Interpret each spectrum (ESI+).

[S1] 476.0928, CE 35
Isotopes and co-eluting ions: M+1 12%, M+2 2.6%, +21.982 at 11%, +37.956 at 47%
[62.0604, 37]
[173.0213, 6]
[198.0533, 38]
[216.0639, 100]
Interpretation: No annotation. Observed at 6.4 min.

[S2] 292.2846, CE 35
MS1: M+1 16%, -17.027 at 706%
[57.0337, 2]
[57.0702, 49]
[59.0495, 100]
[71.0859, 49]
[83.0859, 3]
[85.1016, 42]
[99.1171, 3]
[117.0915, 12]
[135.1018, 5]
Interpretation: C16H38NO3+; most likely C16H34O3 as [M+NH4]+. No structure assigned. Observed at 6.5 min.
Assigned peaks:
57.0702 = C4H9+
59.0495 = C3H7O+
71.0859 = C5H11+
85.1016 = C6H13+
117.0915 = C6H13O2+ (loss of C10H25NO)
135.1018 = C6H15O3+ (loss of C10H23N)

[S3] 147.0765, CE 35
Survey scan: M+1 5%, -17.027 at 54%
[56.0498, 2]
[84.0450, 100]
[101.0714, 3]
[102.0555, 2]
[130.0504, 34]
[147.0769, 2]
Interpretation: Putatively Glutamine (C5H10N2O3, [M+H]+): N=C(O)CCC(N)C(=O)O. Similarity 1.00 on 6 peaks. Observed at 6.4 min.
Assigned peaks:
56.0498 = C3H6N+ (loss of C2H5NO3)
84.0450 = C4H6NO+ (loss of CH5NO2)
101.0714 = C4H9N2O+ (loss of CH2O2)
102.0555 = C4H8NO2+ (loss of CH3NO)
130.0504 = C5H8NO3+ (loss of NH3)
147.0769 = precursor

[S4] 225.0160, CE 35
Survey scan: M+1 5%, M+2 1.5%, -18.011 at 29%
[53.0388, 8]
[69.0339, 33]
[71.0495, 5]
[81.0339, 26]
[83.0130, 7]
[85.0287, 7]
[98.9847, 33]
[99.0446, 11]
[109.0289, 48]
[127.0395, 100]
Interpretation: Ion formula C6H10O7P+; adduct and structure open. Observed at 6.4 min.
Assigned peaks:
53.0388 = C4H5+ (loss of C2H5O7P)
69.0339 = C4H5O+ (loss of C2H5O6P)
71.0495 = C4H7O+ (loss of C2H3O6P)
81.0339 = C5H5O+ (loss of CH5O6P)
83.0130 = C4H3O2+ (loss of C2H7O5P)
85.0287 = C4H5O2+ (loss of C2H5O5P)
98.9847 = H4O4P+ (loss of C6H6O3)
99.0446 = C5H7O2+ (loss of CH3O5P)
109.0289 = C6H5O2+ (loss of H5O5P)
127.0395 = C6H7O3+ (loss of H3PO4)

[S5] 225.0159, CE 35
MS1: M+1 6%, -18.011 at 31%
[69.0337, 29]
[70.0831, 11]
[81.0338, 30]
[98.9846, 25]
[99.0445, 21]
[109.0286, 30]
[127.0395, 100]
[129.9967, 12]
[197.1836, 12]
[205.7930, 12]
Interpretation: Ion formula C6H10O7P+; adduct and structure open. Observed at 6.5 min.
Assigned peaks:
69.0337 = C4H5O+ (loss of C2H5O6P)
81.0338 = C5H5O+ (loss of CH5O6P)
98.9846 = H4O4P+ (loss of C6H6O3)
99.0445 = C5H7O2+ (loss of CH3O5P)
109.0286 = C6H5O2+ (loss of H5O5P)
127.0395 = C6H7O3+ (loss of H3PO4)

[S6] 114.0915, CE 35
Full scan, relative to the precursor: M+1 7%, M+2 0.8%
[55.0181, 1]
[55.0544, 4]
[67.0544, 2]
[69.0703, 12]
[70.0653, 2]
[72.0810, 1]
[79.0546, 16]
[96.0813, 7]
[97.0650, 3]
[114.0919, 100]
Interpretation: Ion formula C6H12NO+; adduct and structure open. Observed at 6.4 min.
Assigned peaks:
55.0181 = C3H3O+ (loss of C3H9N)
55.0544 = C4H7+ (loss of C2H5NO)
67.0544 = C5H7+ (loss of CH5NO)
69.0703 = C5H9+ (loss of CH3NO)
70.0653 = C4H8N+ (loss of C2H4O)
72.0810 = C4H10N+ (loss of C2H2O)
79.0546 = C6H7+ (loss of H2O + NH3)
96.0813 = C6H10N+ (loss of H2O)
97.0650 = C6H9O+ (loss of NH3)
114.0919 = precursor

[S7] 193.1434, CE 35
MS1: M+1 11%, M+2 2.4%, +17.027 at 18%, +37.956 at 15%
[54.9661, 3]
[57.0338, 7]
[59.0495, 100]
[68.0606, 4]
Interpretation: Ion formula C9H21O4+; adduct and structure open. Observed at 6.5 min.
Ranked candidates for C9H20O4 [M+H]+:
30% 2-[2-(2-hydroxypropoxy)propoxy]propan-1-ol, CC(O)COC(C)COC(C)CO
3% CC(CO)OCCCOCCCO (in silico)
67% none of these
Assigned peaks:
57.0338 = C3H5O+ (loss of C6H16O3)
59.0495 = C3H7O+ (loss of C6H14O3)

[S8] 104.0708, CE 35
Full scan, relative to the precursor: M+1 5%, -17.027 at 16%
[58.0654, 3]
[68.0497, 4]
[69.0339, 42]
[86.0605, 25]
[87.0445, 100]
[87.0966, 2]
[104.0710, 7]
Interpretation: Ion formula C4H10NO2+; adduct and structure open. Observed at 6.4 min.
Assigned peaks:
68.0497 = C4H6N+ (loss of 2 H2O)
69.0339 = C4H5O+ (loss of H2O + NH3)
86.0605 = C4H8NO+ (loss of H2O)
87.0445 = C4H7O2+ (loss of NH3)
104.0710 = precursor

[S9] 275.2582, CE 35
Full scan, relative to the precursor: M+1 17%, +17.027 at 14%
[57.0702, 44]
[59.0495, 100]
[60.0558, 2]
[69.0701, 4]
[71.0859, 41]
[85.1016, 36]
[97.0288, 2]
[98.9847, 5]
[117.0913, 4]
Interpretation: C16H35O3+; most likely C16H34O3 as [M+H]+. No structure assigned. Observed at 6.4 min.
Ranked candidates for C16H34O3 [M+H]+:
11% 1-(1-decoxypropan-2-yloxy)propan-2-ol, CCCCCCCCCCOCC(C)OCC(C)O
8% CC(C)CCCC(C)CCOCC(C)OCC(C)O (in silico)
81% none of these
Assigned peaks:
57.0702 = C4H9+
59.0495 = C3H7O+
71.0859 = C5H11+
85.1016 = C6H13+ (loss of C10H22O3)
117.0913 = C6H13O2+ (loss of C10H22O)

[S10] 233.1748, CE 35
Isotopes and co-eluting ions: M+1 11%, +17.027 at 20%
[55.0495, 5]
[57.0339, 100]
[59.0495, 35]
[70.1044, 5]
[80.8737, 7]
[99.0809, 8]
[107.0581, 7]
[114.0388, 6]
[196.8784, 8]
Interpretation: Ion formula C12H25O4+; adduct and structure open. Observed at 6.6 min.
Ranked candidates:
15% C=CCOCC(C)OCC(C)OCC(C)O as [M+H]+
5% Tetrapropylene glycol, CC(O)COC(C)COC(C)COC(C)CO as [M+H-H2O]+
80% none of these
Assigned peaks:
57.0339 = C3H5O+ (loss of C9H20O3)
59.0495 = C3H7O+ (loss of C9H18O3)
99.0809 = C6H11O+ (loss of C6H14O3)

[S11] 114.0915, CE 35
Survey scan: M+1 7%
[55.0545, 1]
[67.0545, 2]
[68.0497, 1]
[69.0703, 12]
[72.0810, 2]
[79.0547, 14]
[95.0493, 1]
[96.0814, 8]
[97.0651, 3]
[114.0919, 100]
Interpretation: Ion formula C6H12NO+; adduct and structure open. Observed at 6.5 min.
Assigned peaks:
55.0545 = C4H7+ (loss of C2H5NO)
67.0545 = C5H7+ (loss of CH5NO)
68.0497 = C4H6N+ (loss of C2H6O)
69.0703 = C5H9+ (loss of CH3NO)
72.0810 = C4H10N+ (loss of C2H2O)
79.0547 = C6H7+ (loss of H2O + NH3)
96.0814 = C6H10N+ (loss of H2O)
97.0651 = C6H9O+ (loss of NH3)
114.0919 = precursor

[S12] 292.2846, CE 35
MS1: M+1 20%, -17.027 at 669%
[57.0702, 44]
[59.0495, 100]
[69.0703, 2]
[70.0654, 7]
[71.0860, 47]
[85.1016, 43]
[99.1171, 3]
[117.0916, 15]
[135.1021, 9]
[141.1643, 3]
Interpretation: C16H38NO3+; most likely C16H34O3 as [M+NH4]+. No structure assigned. Observed at 6.5 min.
Assigned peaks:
57.0702 = C4H9+
59.0495 = C3H7O+
71.0860 = C5H11+
85.1016 = C6H13+
117.0916 = C6H13O2+ (loss of C10H25NO)
135.1021 = C6H15O3+ (loss of C10H23N)

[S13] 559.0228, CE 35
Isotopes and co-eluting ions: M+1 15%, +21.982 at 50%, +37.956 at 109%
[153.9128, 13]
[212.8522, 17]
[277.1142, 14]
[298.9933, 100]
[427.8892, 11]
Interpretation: Ion formula C12H26KO18P2+; adduct and structure open. This ion alone may not settle the call. Observed at 6.5 min.

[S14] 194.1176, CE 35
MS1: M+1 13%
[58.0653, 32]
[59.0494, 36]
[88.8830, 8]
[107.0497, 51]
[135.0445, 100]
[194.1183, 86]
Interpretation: Ion formula C11H16NO2+; adduct and structure open. Observed at 6.6 min.
Ranked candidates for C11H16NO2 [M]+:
33% (4-carboxyphenyl)methyl-trimethylazanium, C[N+](C)(C)Cc1ccc(C(=O)O)cc1
67% none of these
Assigned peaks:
58.0653 = C3H8N+ (loss of C8H8O2)
59.0494 = C3H7O+ (loss of C8H9NO)
107.0497 = C7H7O+ (loss of C4H9NO)
135.0445 = C8H7O2+ (loss of C3H9N)
194.1183 = precursor

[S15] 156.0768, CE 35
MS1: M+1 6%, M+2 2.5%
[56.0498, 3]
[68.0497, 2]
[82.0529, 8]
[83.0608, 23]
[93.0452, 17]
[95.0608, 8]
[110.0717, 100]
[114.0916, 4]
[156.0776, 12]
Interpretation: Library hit: histidine; C6H9N3O2; [M+H]+; NC(Cc1cnc[nH]1)C(=O)O. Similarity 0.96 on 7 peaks. Observed at 6.6 min.
Assigned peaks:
56.0498 = C3H6N+ (loss of C3H4N2O2)
68.0497 = C4H6N+ (loss of C2H4N2O2)
83.0608 = C4H7N2+ (*Cc1cnc[nH]1)
93.0452 = C5H5N2+ (loss of CH5NO2)
95.0608 = C5H7N2+ (loss of CH3NO2)
110.0717 = C5H8N3+ histidine immonium
156.0776 = precursor

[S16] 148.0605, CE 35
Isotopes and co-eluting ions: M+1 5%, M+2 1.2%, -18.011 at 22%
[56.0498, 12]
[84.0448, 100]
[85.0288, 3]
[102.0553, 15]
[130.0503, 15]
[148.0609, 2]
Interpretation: C5H9NO4, seen as [M+H]+; assigned to glutamic acid, NC(CCC(=O)O)C(=O)O. Observed at 6.5 min.
Ranked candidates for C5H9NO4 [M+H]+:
93% glutamic acid, NC(CCC(=O)O)C(=O)O
7% none of these
Assigned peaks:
56.0498 = C3H6N+ (loss of C2H4O4)
84.0448 = C4H6NO+ (loss of CH2O2 + H2O)
102.0553 = C4H8NO2+ (loss of CH2O2)
130.0503 = C5H8NO3+ (loss of H2O)
148.0609 = precursor

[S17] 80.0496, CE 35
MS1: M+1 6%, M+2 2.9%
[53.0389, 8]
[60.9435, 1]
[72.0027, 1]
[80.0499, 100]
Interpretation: Ion formula C5H6N+; adduct and structure open. Observed at 6.4 min.
Assigned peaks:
53.0389 = C4H5+ (loss of HCN)
80.0499 = precursor

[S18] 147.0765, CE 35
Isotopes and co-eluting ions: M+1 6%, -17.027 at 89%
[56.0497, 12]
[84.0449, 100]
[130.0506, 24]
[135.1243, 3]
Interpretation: Ion formula C5H11N2O3+; adduct and structure open. Possibly formed in the source. Observed at 6.4 min.
Assigned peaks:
56.0497 = C3H6N+ (loss of C2H5NO3)
84.0449 = C4H6NO+ (loss of CH5NO2)
130.0506 = C5H8NO3+ (loss of NH3)

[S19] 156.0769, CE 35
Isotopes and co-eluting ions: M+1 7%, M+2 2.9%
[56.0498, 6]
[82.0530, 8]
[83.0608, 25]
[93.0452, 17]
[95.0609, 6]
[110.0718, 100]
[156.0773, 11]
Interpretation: [M+H]+, C6H9N3O2, NC(Cc1cnc[nH]1)C(=O)O, histidine [level 2]. Observed at 6.5 min.
Assigned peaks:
56.0498 = C3H6N+ (loss of C3H4N2O2)
83.0608 = C4H7N2+ (*Cc1cnc[nH]1)
93.0452 = C5H5N2+ (loss of CH5NO2)
95.0609 = C5H7N2+ (loss of CH3NO2)
110.0718 = C5H8N3+ histidine immonium
156.0773 = precursor

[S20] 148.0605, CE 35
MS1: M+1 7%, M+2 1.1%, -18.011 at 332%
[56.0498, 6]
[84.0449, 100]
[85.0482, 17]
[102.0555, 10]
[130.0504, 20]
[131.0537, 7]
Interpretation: Level 2: glutamic acid | C5H9NO4 | [M+H]+ | NC(CCC(=O)O)C(=O)O. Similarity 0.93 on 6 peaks. Observed at 6.3 min.
Assigned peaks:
56.0498 = C3H6N+ (loss of C2H4O4)
84.0449 = C4H6NO+ (loss of CH2O2 + H2O)
102.0555 = C4H8NO2+ (loss of CH2O2)
130.0504 = C5H8NO3+ (loss of H2O)

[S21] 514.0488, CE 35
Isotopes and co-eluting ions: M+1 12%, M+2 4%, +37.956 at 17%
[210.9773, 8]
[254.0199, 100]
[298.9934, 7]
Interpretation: No annotation. Observed at 6.4 min.

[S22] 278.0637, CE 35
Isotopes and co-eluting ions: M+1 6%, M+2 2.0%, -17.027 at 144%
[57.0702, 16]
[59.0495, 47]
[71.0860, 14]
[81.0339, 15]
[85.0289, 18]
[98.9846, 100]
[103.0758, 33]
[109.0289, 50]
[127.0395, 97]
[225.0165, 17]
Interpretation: C6H17NO9P+; most likely C6H13O9P as [M+NH4]+. No structure assigned. Observed at 6.5 min.
Ranked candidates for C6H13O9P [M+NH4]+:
46% Glucose 6-phosphate, O=P(O)(O)OCC1OC(O)C(O)C(O)C1O
54% none of these
Assigned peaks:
57.0702 = C4H9+
59.0495 = C3H7O+
71.0860 = C5H11+
81.0339 = C5H5O+ (loss of CH12NO8P)
85.0289 = C4H5O2+ (loss of C2H12NO7P)
98.9846 = H4O4P+ (loss of C6H13NO5)
103.0758 = C5H11O2+ (loss of CH6NO7P)
109.0289 = C6H5O2+ (loss of H12NO7P)
127.0395 = C6H7O3+ (loss of H10NO6P)
225.0165 = C6H10O7P+ (loss of 2 H2O + NH3)

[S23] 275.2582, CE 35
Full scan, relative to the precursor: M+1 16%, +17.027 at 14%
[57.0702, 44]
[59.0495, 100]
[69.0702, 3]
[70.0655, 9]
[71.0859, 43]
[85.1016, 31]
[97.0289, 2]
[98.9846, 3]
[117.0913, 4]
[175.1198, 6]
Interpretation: C16H35O3+; most likely C16H34O3 as [M+H]+. No structure assigned. Observed at 6.3 min.
Ranked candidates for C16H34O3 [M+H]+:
11% 1-(1-decoxypropan-2-yloxy)propan-2-ol, CCCCCCCCCCOCC(C)OCC(C)O
8% CC(C)CCCC(C)CCOCC(C)OCC(C)O (in silico)
81% none of these
Assigned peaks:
57.0702 = C4H9+
59.0495 = C3H7O+
71.0859 = C5H11+
85.1016 = C6H13+ (loss of C10H22O3)
117.0913 = C6H13O2+ (loss of C10H22O)

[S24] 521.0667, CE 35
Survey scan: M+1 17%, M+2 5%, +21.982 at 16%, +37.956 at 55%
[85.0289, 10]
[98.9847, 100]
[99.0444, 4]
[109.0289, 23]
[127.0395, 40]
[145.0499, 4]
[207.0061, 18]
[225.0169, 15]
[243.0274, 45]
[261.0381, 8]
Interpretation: Ion formula C12H27O18P2+; adduct and structure open. Observed at 6.4 min.
Assigned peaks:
85.0289 = C4H5O2+
98.9847 = H4O4P+
109.0289 = C6H5O2+
127.0395 = C6H7O3+
145.0499 = C6H9O4+
207.0061 = C6H8O6P+
225.0169 = C6H10O7P+
243.0274 = C6H12O8P+
261.0381 = C6H14O9P+

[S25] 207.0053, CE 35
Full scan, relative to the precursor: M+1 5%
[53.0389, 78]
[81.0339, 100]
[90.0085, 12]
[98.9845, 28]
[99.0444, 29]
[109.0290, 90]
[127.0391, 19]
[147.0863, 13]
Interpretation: Ion formula C6H8O6P+; adduct and structure open. Observed at 6.4 min.
Assigned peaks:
53.0389 = C4H5+ (loss of C2H3O6P)
81.0339 = C5H5O+ (loss of CH3O5P)
98.9845 = H4O4P+ (loss of C6H4O2)
99.0444 = C5H7O2+ (loss of CHO4P)
109.0290 = C6H5O2+ (loss of H3PO4)
127.0391 = C6H7O3+ (loss of HPO3)

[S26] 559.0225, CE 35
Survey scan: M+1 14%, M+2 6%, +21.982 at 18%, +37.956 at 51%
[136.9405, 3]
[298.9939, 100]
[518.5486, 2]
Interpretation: Ion formula C12H26KO18P2+; adduct and structure open. This ion alone may not settle the call. Observed at 6.4 min.

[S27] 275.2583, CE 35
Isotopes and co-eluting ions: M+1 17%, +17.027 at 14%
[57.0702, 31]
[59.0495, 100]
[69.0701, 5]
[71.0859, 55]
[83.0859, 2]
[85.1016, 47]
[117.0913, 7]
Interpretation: C16H35O3+; most likely C16H34O3 as [M+H]+. No structure assigned. Observed at 6.5 min.
Ranked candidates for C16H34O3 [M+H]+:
11% 1-(1-decoxypropan-2-yloxy)propan-2-ol, CCCCCCCCCCOCC(C)OCC(C)O
8% CC(C)CCCC(C)CCOCC(C)OCC(C)O (in silico)
81% none of these
Assigned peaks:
57.0702 = C4H9+
59.0495 = C3H7O+
69.0701 = C5H9+
71.0859 = C5H11+
85.1016 = C6H13+ (loss of C10H22O3)
117.0913 = C6H13O2+ (loss of C10H22O)

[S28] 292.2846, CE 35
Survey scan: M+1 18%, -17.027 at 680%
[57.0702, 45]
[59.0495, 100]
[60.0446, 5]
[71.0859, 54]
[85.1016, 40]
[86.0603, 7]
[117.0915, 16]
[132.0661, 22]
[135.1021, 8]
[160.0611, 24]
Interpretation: C16H38NO3+; most likely C16H34O3 as [M+NH4]+. No structure assigned. Observed at 6.4 min.
Assigned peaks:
57.0702 = C4H9+
59.0495 = C3H7O+
71.0859 = C5H11+
85.1016 = C6H13+
117.0915 = C6H13O2+ (loss of C10H25NO)
135.1021 = C6H15O3+ (loss of C10H23N)

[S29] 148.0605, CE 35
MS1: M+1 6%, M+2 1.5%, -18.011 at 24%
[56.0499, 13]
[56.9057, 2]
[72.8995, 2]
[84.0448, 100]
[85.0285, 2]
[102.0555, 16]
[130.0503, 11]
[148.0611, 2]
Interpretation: C5H9NO4, seen as [M+H]+; assigned to glutamic acid, NC(CCC(=O)O)C(=O)O. Observed at 6.6 min.
Ranked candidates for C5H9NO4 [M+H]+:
93% glutamic acid, NC(CCC(=O)O)C(=O)O
7% none of these
Assigned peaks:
56.0499 = C3H6N+ (loss of C2H4O4)
84.0448 = C4H6NO+ (loss of CH2O2 + H2O)
102.0555 = C4H8NO2+ (loss of CH2O2)
130.0503 = C5H8NO3+ (loss of H2O)
148.0611 = precursor

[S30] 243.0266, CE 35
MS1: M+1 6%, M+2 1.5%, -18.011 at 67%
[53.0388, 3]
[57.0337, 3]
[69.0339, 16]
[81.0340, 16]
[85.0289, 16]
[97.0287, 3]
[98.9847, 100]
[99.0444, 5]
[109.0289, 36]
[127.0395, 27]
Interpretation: Ion formula C6H12O8P+; adduct and structure open. Likely class: Organooxygen compounds. Observed at 6.4 min.
Assigned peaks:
69.0339 = C4H5O+ (loss of C2H7O7P)
81.0340 = C5H5O+ (loss of CH7O7P)
85.0289 = C4H5O2+ (loss of C2H7O6P)
98.9847 = H4O4P+ (loss of C6H8O4)
99.0444 = C5H7O2+ (loss of CH5O6P)
109.0289 = C6H5O2+ (loss of H7O6P)
127.0395 = C6H7O3+ (loss of H5O5P)

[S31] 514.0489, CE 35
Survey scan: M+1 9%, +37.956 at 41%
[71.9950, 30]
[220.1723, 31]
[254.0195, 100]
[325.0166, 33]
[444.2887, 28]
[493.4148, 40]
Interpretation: No annotation. Observed at 6.5 min.

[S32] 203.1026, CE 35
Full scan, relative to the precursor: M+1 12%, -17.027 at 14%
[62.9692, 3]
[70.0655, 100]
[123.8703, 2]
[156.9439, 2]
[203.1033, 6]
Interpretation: Ion formula C8H15N2O4+; adduct and structure open. Observed at 6.3 min.
Assigned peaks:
70.0655 = C4H8N+ (loss of C4H7NO4)
203.1033 = precursor

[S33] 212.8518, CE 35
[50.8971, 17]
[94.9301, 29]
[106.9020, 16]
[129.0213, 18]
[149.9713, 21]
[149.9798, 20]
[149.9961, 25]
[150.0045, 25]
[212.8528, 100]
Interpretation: Unassigned. Observed at 6.6 min.

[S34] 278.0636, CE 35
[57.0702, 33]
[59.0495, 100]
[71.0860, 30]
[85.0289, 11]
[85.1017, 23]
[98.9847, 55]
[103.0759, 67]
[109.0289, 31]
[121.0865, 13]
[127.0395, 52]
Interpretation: C6H17NO9P+; most likely C6H13O9P as [M+NH4]+. No structure assigned. Observed at 6.6 min.
Ranked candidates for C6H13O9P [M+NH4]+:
46% Glucose 6-phosphate, O=P(O)(O)OCC1OC(O)C(O)C(O)C1O
54% none of these
Assigned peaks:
57.0702 = C4H9+
59.0495 = C3H7O+
71.0860 = C5H11+
85.0289 = C4H5O2+ (loss of C2H12NO7P)
85.1017 = C6H13+ (loss of H4NO9P)
98.9847 = H4O4P+ (loss of C6H13NO5)
103.0759 = C5H11O2+ (loss of CH6NO7P)
109.0289 = C6H5O2+ (loss of H12NO7P)
121.0865 = C5H13O3+ (loss of CH4NO6P)
127.0395 = C6H7O3+ (loss of H10NO6P)

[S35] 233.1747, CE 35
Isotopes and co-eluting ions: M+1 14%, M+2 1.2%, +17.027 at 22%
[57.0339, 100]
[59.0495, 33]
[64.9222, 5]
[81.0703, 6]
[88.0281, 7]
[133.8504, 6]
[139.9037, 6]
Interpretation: Ion formula C12H25O4+; adduct and structure open. Observed at 6.4 min.
Ranked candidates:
5% C=CCOCC(C)OCC(C)OCC(C)O as [M+H]+
5% Tetrapropylene glycol, CC(O)COC(C)COC(C)COC(C)CO as [M+H-H2O]+
90% none of these
Assigned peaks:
57.0339 = C3H5O+ (loss of C9H20O3)
59.0495 = C3H7O+ (loss of C9H18O3)
81.0703 = C6H9+ (loss of C6H16O4)

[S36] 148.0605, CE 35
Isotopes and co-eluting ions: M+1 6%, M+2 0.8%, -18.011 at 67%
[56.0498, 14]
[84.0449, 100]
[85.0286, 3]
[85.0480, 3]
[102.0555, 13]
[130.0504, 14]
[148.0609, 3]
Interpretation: C5H9NO4, seen as [M+H]+; assigned to glutamic acid, NC(CCC(=O)O)C(=O)O. Observed at 6.4 min.
Ranked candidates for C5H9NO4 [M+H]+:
94% glutamic acid, NC(CCC(=O)O)C(=O)O
6% none of these
Assigned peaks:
56.0498 = C3H6N+ (loss of C2H4O4)
84.0449 = C4H6NO+ (loss of CH2O2 + H2O)
102.0555 = C4H8NO2+ (loss of CH2O2)
130.0504 = C5H8NO3+ (loss of H2O)
148.0609 = precursor

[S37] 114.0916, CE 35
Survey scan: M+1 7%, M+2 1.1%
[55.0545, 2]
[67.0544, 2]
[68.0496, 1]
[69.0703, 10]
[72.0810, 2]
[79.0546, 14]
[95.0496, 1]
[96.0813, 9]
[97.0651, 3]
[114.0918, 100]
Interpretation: Ion formula C6H12NO+; adduct and structure open. Observed at 6.6 min.
Assigned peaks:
55.0545 = C4H7+ (loss of C2H5NO)
67.0544 = C5H7+ (loss of CH5NO)
68.0496 = C4H6N+ (loss of C2H6O)
69.0703 = C5H9+ (loss of CH3NO)
72.0810 = C4H10N+ (loss of C2H2O)
79.0546 = C6H7+ (loss of H2O + NH3)
96.0813 = C6H10N+ (loss of H2O)
97.0651 = C6H9O+ (loss of NH3)
114.0918 = precursor

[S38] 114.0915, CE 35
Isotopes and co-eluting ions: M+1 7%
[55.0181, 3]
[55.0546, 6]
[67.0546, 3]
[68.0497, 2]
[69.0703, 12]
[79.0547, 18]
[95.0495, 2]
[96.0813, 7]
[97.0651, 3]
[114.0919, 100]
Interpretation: Ion formula C6H12NO+; adduct and structure open. Observed at 6.3 min.
Assigned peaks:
55.0181 = C3H3O+ (loss of C3H9N)
55.0546 = C4H7+ (loss of C2H5NO)
67.0546 = C5H7+ (loss of CH5NO)
68.0497 = C4H6N+ (loss of C2H6O)
69.0703 = C5H9+ (loss of CH3NO)
79.0547 = C6H7+ (loss of H2O + NH3)
96.0813 = C6H10N+ (loss of H2O)
97.0651 = C6H9O+ (loss of NH3)
114.0919 = precursor

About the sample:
Source: Vibrio cholerae
MS platform: Thermo Fusion Orbitrap
Study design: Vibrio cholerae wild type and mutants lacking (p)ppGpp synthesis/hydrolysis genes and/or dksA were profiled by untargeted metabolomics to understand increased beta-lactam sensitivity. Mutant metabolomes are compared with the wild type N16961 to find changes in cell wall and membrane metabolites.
Strain: N16961 background
Material: bacterial cells
Method: hilic pos
Run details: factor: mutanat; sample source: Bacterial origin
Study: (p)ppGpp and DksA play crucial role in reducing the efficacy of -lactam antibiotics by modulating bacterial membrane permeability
